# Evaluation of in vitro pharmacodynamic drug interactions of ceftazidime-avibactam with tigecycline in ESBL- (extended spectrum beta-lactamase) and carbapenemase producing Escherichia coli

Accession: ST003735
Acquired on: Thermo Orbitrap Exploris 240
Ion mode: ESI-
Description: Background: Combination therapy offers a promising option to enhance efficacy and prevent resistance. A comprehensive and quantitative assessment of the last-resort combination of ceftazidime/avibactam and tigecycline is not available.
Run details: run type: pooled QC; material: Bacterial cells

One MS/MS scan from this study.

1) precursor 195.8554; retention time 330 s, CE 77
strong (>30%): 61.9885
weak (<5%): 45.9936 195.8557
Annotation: Not annotated.
